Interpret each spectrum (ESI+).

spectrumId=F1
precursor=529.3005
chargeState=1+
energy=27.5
367.2479 48 <C21H35O5+>
349.2372 39 <C21H33O4+>
275.2006 100 <C18H27O2+>
149.0961 35 <C10H13O+>
147.1171 29 <C11H15+>
145.1012 23 <C11H13+>
133.1012 29 <C10H13+>
131.0857 25 <C10H11+>
119.0859 33 <C9H11+>
109.1015 25 <C8H13+>
107.0860 45 <C8H11+>
107.0496 29 <C7H7O+>
105.0702 51 <C8H9+>
97.0654 39 <C6H9O+>
97.0289 31 <C5H5O2+>
95.0860 36 <C7H11+>
93.0704 57 <C7H9+>
91.0547 57 <C7H7+>
91.0396 28 <C3H7O3+>
85.0291 41 <C4H5O2+>
81.0705 91 <C6H9+>
79.0549 50 <C6H7+>
73.0291 23 <C3H5O2+>
69.0707 35 <C5H9+>
69.0344 25 <C4H5O+>
67.0550 62 <C5H7+>
61.0293 54 <C2H5O2+>
55.0551 34 <C4H7+>
-> Ion formula C27H45O10+; adduct and structure open. (p = 0.95).
Candidates for C27H44O10 [M+H]+, with the chance of each: CCC=CCC1C(=O)C=CC1CCCCCCCC(=O)OCC(O)COC1OC(CO)C(O)C(O)C1O, p=0.11; not listed, p=0.89

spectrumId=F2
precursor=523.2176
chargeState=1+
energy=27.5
361.1640 5 <C20H25O6+>
343.1536 6 <C20H23O5+>
267.0652 5 <C16H11O4+>
239.2374 6
207.1018 6 <C12H15O3+>
193.0861 11 <C11H13O3+>
189.0912 8 <C12H13O2+>
181.0860 82 <C10H13O3+>
181.0509 8
175.0756 22 <C11H11O2+>
163.0755 100 <C10H11O2+>
163.0390 8 <C9H7O3+>
109.1015 4 <C8H13+>
107.0861 4 <C8H11+>
105.0702 12 <C8H9+>
103.0548 4 <C8H7+>
95.0862 7 <C7H11+>
95.0499 4
93.0703 4 <C7H9+>
91.0547 4 <C7H7+>
85.0290 6 <C4H5O2+>
81.0706 9 <C6H9+>
81.0341 5 <C5H5O+>
79.0551 7 <C6H7+>
71.0498 4
69.0707 5 <C5H9+>
69.0343 5 <C4H5O+>
67.0550 5 <C5H7+>
-> Ion formula C26H35O11+; adduct and structure open. (p = 0.99).

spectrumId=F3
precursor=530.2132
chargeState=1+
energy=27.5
530.2054 4
498.1831 5
480.1767 34 <C25H26N3O7+ (loss of CH6O2)>
452.1825 6 <C24H26N3O6+ (loss of C2H6O3)>
371.1235 100 <C19H19N2O6+>
353.1130 10 <C19H17N2O5+>
339.0974 66 <C18H15N2O5+>
321.0868 13 <C18H13N2O4+>
313.1176 9
311.1024 35 <C17H15N2O4+>
299.1038 4
295.1077 13 <C17H15N2O3+>
293.0918 30 <C17H13N2O3+>
281.0926 6 <C16H13N2O3+>
267.1129 10 <C16H15N2O2+>
266.1046 4
265.0970 43 <C16H13N2O2+>
253.0968 5 <C15H13N2O2+>
251.0814 6 <C15H11N2O2+>
239.1177 4 <C15H15N2O+>
239.0811 4 <C14H11N2O2+>
237.1021 33 <C15H13N2O+>
223.0868 5 <C14H11N2O+>
208.0969 6 <C11H14NO3+>
174.0556 4
166.0502 5 <C8H8NO3+>
146.0600 13 <C9H8NO+>
138.0547 5 <C7H8NO2+>
-> Likely formula C26H31N3O9 ([M+H]+, ion C26H32N3O9+). Class: Carboxylic acids and derivatives. (p = 0.97).

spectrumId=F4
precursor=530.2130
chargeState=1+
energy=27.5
512.2006 4
480.1758 26 <C25H26N3O7+ (loss of CH6O2)>
452.1803 4
372.1118 3
371.1235 100 <C19H19N2O6+>
353.1132 11 <C19H17N2O5+>
339.0975 46 <C18H15N2O5+>
321.0862 12
313.1180 13 <C17H17N2O4+>
311.1025 35 <C17H15N2O4+>
299.1017 3
295.1079 10 <C17H15N2O3+>
293.0919 29 <C17H13N2O3+>
281.0920 5 <C16H13N2O3+>
267.1126 9 <C16H15N2O2+>
265.0972 35 <C16H13N2O2+>
255.1127 3
253.0972 4 <C15H13N2O2+>
251.0824 4 <C15H11N2O2+>
239.1174 3
239.0818 4
237.1020 28 <C15H13N2O+>
206.0812 6 <C11H12NO3+>
174.0550 7 <C10H8NO2+>
166.0497 7 <C8H8NO3+>
146.0600 20 <C9H8NO+>
138.0547 6 <C7H8NO2+>
86.0969 4
-> Likely formula C26H31N3O9 ([M+H]+, ion C26H32N3O9+). Class: Carboxylic acids and derivatives. (p = 0.97).

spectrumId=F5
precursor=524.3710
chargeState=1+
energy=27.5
506.3576 1
184.0733 100 <C5H15NO4P+>
125.0000 20 <C2H6O4P+>
104.1076 2
98.9846 2
86.0970 30 <C5H12N+>
71.0737 3
60.0816 6 <C3H10N+>
-> [M+H]+ of LPC 18:0, C26H54NO7P (rule-based lipid annotation).

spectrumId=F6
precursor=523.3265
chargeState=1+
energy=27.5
440.9422 2
190.9626 5
186.0550 4
177.0546 100 <C10H9O3+>
175.1102 2
172.9524 4
163.9314 2
158.0591 2
149.0598 8 <C9H9O2+>
145.0284 42 <C9H5O2+>
135.0435 2
121.1008 2
119.0860 3
117.0338 15 <C8H5O+>
112.9336 2
109.1017 2
95.0860 3
93.0704 2
91.1246 2
91.0545 2
89.0392 8 <C7H5+>
83.9038 2
81.0704 5 <C6H9+>
69.0706 2
69.0244 2
67.0547 3
55.0551 2
-> Ion formula C29H47O8+; adduct and structure open. (p = 0.99).

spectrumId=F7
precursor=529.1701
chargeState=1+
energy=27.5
407.1478 1
365.1382 2
323.1273 5 <C20H19O4+>
215.0698 1
189.0909 7 <C12H13O2+>
181.0860 2
175.0754 1
173.0601 2
164.0788 2
163.0753 100 <C10H11O2+>
161.0597 1
151.0753 3
149.0598 2
147.0442 2
133.0649 2
131.0494 2
115.0545 1
105.0703 10 <C8H9+>
103.0546 5 <C8H7+>
95.0498 1
91.0547 2
79.0549 3
-> Best ion formula, uncertain: C27H29O11+. (p = 0.78).

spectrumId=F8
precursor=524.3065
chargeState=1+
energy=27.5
524.3063 100 <C24H46NO11+ precursor>
506.2962 10 <C24H44NO10+ (loss of H2O)>
362.2533 50 <C18H36NO6+>
344.2427 30 <C18H34NO5+>
326.2321 24 <C18H32NO4+>
308.2213 7
282.2429 5 <C17H32NO2+>
282.2068 22 <C16H28NO3+>
266.2101 5
264.2322 7 <C17H30NO+>
264.1977 4
222.1847 4 <C14H24NO+>
220.2059 7 <C15H26N+>
127.0396 4 <C6H7O3+>
124.1123 3 <C8H14N+>
97.0289 6 <C5H5O2+>
96.0814 5 <C6H10N+>
95.0858 4 <C7H11+>
93.0703 5 <C7H9+>
91.0548 5 <C7H7+>
85.0290 16 <C4H5O2+>
81.0705 6 <C6H9+>
81.0341 3 <C5H5O+>
79.0549 6 <C6H7+>
70.0658 8 <C4H8N+>
69.0342 10 <C4H5O+>
67.0550 6 <C5H7+>
60.0451 4 <C2H6NO+>
-> Ion formula C24H46NO11+; adduct and structure open. Class: Fatty Acyls. (p = 1.00).

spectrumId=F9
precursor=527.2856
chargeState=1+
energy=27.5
365.2324 72 <C21H33O5+>
273.1847 50 <C18H25O2+>
145.1012 38 <C11H13+>
133.1015 34 <C10H13+>
131.0858 39 <C10H11+>
127.0390 53 <C6H7O3+>
121.1014 46 <C9H13+>
119.0857 52 <C9H11+>
109.1015 49 <C8H13+>
109.0652 31 <C7H9O+>
107.0860 64 <C8H11+>
105.0703 57 <C8H9+>
97.0653 56 <C6H9O+>
97.0289 60 <C5H5O2+>
95.0860 83 <C7H11+>
95.0499 43 <C6H7O+>
93.0704 79 <C7H9+>
91.0548 64 <C7H7+>
85.0290 71 <C4H5O2+>
81.0705 100 <C6H9+>
81.0341 60 <C5H5O+>
79.0549 75 <C6H7+>
69.0707 49 <C5H9+>
69.0343 76 <C4H5O+>
67.0550 100 <C5H7+>
61.0292 36 <C2H5O2+>
57.0343 48 <C3H5O+>
55.0551 35 <C4H7+>
-> Ion formula C27H43O10+; adduct and structure open. (p = 0.94).

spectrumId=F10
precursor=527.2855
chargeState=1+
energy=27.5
365.2317 36 <C21H33O5+>
291.1960 24 <C18H27O3+>
273.1847 34 <C18H25O2+>
253.1435 42 <C14H21O4+>
151.1118 70 <C10H15O+>
135.0809 28 <C9H11O+>
133.1013 97 <C10H13+>
131.0858 32 <C10H11+>
127.0394 25 <C6H7O3+>
109.1016 66 <C8H13+>
107.0860 53 <C8H11+>
105.0703 85 <C8H9+>
97.0290 42 <C5H5O2+>
95.0860 32 <C7H11+>
95.0499 35 <C6H7O+>
93.0703 57 <C7H9+>
91.0549 79 <C7H7+>
85.0291 52 <C4H5O2+>
83.0496 26 <C5H7O+>
81.0706 100 <C6H9+>
81.0342 39 <C5H5O+>
79.0549 59 <C6H7+>
69.0707 32 <C5H9+>
69.0343 40 <C4H5O+>
67.0550 88 <C5H7+>
61.0291 34 <C2H5O2+>
57.0343 28 <C3H5O+>
55.0550 26 <C4H7+>
-> Ion formula C27H43O10+; adduct and structure open. (p = 0.94).

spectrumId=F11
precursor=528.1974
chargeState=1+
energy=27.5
496.1706 50
482.1929 30 <C25H28N3O7+ (loss of CH2O2)>
468.1749 17
454.1979 37 <C24H28N3O6+ (loss of C2H2O3)>
452.1813 60 <C24H26N3O6+ (loss of C2H4O3)>
450.1669 28 <C24H24N3O6+ (loss of C2H6O3)>
422.1695 21 <C20H26N2O8+•>
351.1323 27 <C17H21NO7+•>
343.0927 20 <C17H15N2O6+>
329.1140 17 <C17H17N2O5+>
329.0769 39 <C16H13N2O6+>
315.0987 21 <C16H15N2O5+>
301.0820 27 <C15H13N2O5+>
299.1022 15 <C16H15N2O4+>
287.1021 48 <C15H15N2O4+>
285.0867 50 <C15H13N2O4+>
283.0716 33 <C15H11N2O4+>
273.0873 31 <C14H13N2O4+>
257.0920 100 <C14H13N2O3+>
255.0761 16 <C14H11N2O3+>
245.0909 15
227.0813 15 <C13H11N2O2+>
201.0656 17 <C11H9N2O2+>
199.0869 18 <C12H11N2O+>
192.1019 31 <C11H14NO2+>
164.1068 15 <C10H14NO+>
126.0915 42 <C7H12NO+>
124.0759 49 <C7H10NO+>
-> Likely formula C26H29N3O9 ([M+H]+, ion C26H30N3O9+). (p = 0.92).

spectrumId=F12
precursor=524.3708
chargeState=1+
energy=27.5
524.3715 25 <C26H55NO7P+ precursor>
506.3603 8 <C26H53NO6P+ (loss of H2O)>
341.3051 2
258.1100 1
184.0733 100 <C5H15NO4P+>
125.0000 27 <C2H6O4P+>
104.1074 99 <C5H14NO+>
98.9847 4
86.0970 55 <C5H12N+>
71.0863 2
71.0737 7
60.0816 17 <C3H10N+>
58.0660 1
57.0706 3
56.0502 1
-> lysophosphatidylcholine; LPC 18:0; C26H54NO7P; [M+H]+. The spectrum gives chain length, not branching or attachment site.

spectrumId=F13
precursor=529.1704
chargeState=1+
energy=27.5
511.1566 1
407.1508 2
365.1387 4
323.1278 7 <C20H19O4+>
215.0699 1
189.0909 11 <C12H13O2+>
181.0863 4
177.0906 1
175.0757 2
173.0594 2
164.0784 2
163.0754 100 <C10H11O2+>
161.0600 2
151.0756 3
149.0597 5 <C9H9O2+>
147.0442 2
133.0648 3
131.0494 2
129.0704 1
105.0703 11 <C8H9+>
103.0547 5 <C8H7+>
95.0496 2
91.0548 3
85.0291 3
81.0704 1
79.0549 4 <C6H7+>
69.0342 2
67.0549 1
-> Best ion formula, uncertain: C27H29O11+. (p = 0.78).

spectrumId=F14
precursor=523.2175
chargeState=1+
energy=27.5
361.1651 6 <C20H25O6+>
343.1535 4
207.1017 5 <C12H15O3+>
197.1507 2
193.0863 18 <C11H13O3+>
189.0909 8 <C12H13O2+>
181.0858 79 <C10H13O3+>
175.0753 29 <C11H11O2+>
165.0912 3
163.0753 100 <C10H11O2+>
149.0605 2
149.0238 3
147.0805 2
145.9337 2
127.0392 2
119.0853 2
109.0287 2
107.0856 3
105.0702 12 <C8H9+>
103.0546 5 <C8H7+>
95.0862 2
93.0699 2
91.0546 6 <C7H7+>
85.0291 4
79.0550 3
71.0868 2
69.0707 2
55.0549 2
-> Ion formula C26H35O11+; adduct and structure open. (p = 0.99).

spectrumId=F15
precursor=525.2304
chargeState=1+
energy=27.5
525.2312 100 <C24H38NaO11+ precursor>
507.2207 6 <C24H36NaO10+ (loss of H2O)>
493.1814 2
481.2411 34 <C23H38NaO9+ (loss of CO2)>
463.2310 3 <C23H36NaO8+ (loss of CH2O3)>
439.2316 5 <C21H36NaO8+ (loss of C3H2O3)>
421.2203 2 <C21H34NaO7+>
411.1977 3
369.1897 2 <C17H30NaO7+>
289.0525 4 <C9H14NaO9+>
277.1775 9 <C15H26NaO3+>
259.1664 5 <C15H24NaO2+>
245.0637 6 <C8H14NaO7+>
181.0866 1
169.0476 2 <C6H10NaO4+>
109.1015 2 <C8H13+>
107.0861 2 <C8H11+>
105.0702 2 <C8H9+>
95.0859 2 <C7H11+>
95.0496 1
93.0704 2 <C7H9+>
91.0548 1 <C7H7+>
81.0706 2 <C6H9+>
71.0499 1 <C4H7O+>
70.9342 1
69.0707 1 <C5H9+>
67.0551 2 <C5H7+>
55.0550 1
-> Likely formula C24H38O11 ([M+Na]+, ion C24H38NaO11+). (p = 0.97).

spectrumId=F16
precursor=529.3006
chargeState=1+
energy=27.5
367.2458 22
365.1555 20
349.2365 99
293.2104 18
284.1289 14
275.2007 100 <C18H27O2+>
159.1170 16 <C12H15+>
147.1169 22 <C11H15+>
135.1167 14 <C10H15+>
133.1011 29 <C10H13+>
131.0858 26 <C10H11+>
119.0855 27 <C9H11+>
117.0700 14 <C9H9+>
107.0861 27 <C8H11+>
107.0494 15 <C7H7O+>
105.0703 33 <C8H9+>
95.0859 29 <C7H11+>
95.0495 19 <C6H7O+>
93.0702 34 <C7H9+>
91.0546 26 <C7H7+>
83.0498 16 <C5H7O+>
81.0706 41 <C6H9+>
79.0548 28 <C6H7+>
69.0706 23 <C5H9+>
69.0343 17 <C4H5O+>
67.0549 36 <C5H7+>
55.0550 23 <C4H7+>
55.0186 14 <C3H3O+>
-> Ion formula C27H45O10+; adduct and structure open. (p = 0.95).
Candidates for C27H44O10 [M+H]+, with the chance of each: CCC=CCC1C(=O)C=CC1CCCCCCCC(=O)OCC(O)COC1OC(CO)C(O)C(O)C1O, p=0.11; not listed, p=0.89

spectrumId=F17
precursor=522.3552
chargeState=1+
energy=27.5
522.3557 18 <C26H53NO7P+ precursor>
504.3444 9 <C26H51NO6P+ (loss of H2O)>
339.2904 2
190.9628 2
184.0733 100 <C5H15NO4P+>
172.9525 2
125.0000 28 <C2H6O4P+>
104.1074 97 <C5H14NO+>
98.9847 5 <H4O4P+>
95.0859 2
93.0705 1
86.0970 54 <C5H12N+>
83.0861 2
81.0704 1
71.0738 6
69.0705 2
67.0550 2
60.0816 18 <C3H10N+>
58.0658 1
56.0502 1
55.0550 2
-> Level 3: LPC 18:1 | C26H52NO7P | [M+H]+.

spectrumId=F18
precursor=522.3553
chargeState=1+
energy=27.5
522.3549 2 <C26H53NO7P+ precursor>
184.0733 100 <C5H15NO4P+>
172.9523 1
125.0000 20 <C2H6O4P+>
104.1073 2
98.9846 3
86.0970 28 <C5H12N+>
71.0737 3
60.0816 6 <C3H10N+>
-> [M+H]+ of LPC 18:1, C26H52NO7P (rule-based lipid annotation).

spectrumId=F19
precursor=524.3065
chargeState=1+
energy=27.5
524.3068 100 <C24H46NO11+ precursor>
506.2960 9 <C24H44NO10+ (loss of H2O)>
362.2535 73 <C18H36NO6+>
344.2429 39 <C18H34NO5+>
326.2326 27 <C18H32NO4+>
308.2219 9
282.2425 4 <C17H32NO2+>
282.2068 23 <C16H28NO3+>
266.2120 5 <C16H28NO2+>
264.2328 5 <C17H30NO+>
264.1962 4 <C16H26NO2+>
222.1857 6 <C14H24NO+>
220.2060 7 <C15H26N+>
127.0392 4 <C6H7O3+>
121.1014 4 <C9H13+>
107.0858 4 <C8H11+>
97.0290 9 <C5H5O2+>
95.0861 5 <C7H11+>
93.0703 8 <C7H9+>
91.0546 4 <C7H7+>
85.0290 19 <C4H5O2+>
81.0706 10 <C6H9+>
81.0342 4 <C5H5O+>
79.0549 7 <C6H7+>
70.0659 9 <C4H8N+>
69.0343 15 <C4H5O+>
67.0551 8 <C5H7+>
60.0453 6 <C2H6NO+>
-> Ion formula C24H46NO11+; adduct and structure open. Class: Fatty Acyls. (p = 1.00).

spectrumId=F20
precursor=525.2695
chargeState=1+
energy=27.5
259.2056 100 <C18H27O+>
201.1636 16 <C15H21+>
166.0945 25
165.1276 21 <C11H17O+>
165.0913 58 <C10H13O2+>
147.1169 39 <C11H15+>
145.1011 15 <C11H13+>
133.1015 20 <C10H13+>
127.0392 36 <C6H7O3+>
125.0962 22 <C8H13O+>
121.1014 40 <C9H13+>
119.0859 38 <C9H11+>
109.1015 21 <C8H13+>
109.0650 16 <C7H9O+>
109.0287 23 <C6H5O2+>
105.0703 31 <C8H9+>
99.0809 75 <C6H11O+>
97.0289 18 <C5H5O2+>
95.0860 33 <C7H11+>
93.0703 17 <C7H9+>
91.0547 15 <C7H7+>
87.0083 15 <C3H3O3+>
85.0655 65 <C5H9O+>
85.0291 35 <C4H5O2+>
81.0705 32 <C6H9+>
81.0341 37 <C5H5O+>
69.0342 39 <C4H5O+>
67.0551 26 <C5H7+>
-> Ion formula C27H41O10+; adduct and structure open. (p = 0.96).

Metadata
Species named by the depositors: Morus alba
Acquired on: Q Exactive
Title: Reference metabolome of Morus alba, several tissues, redundant spectra removed
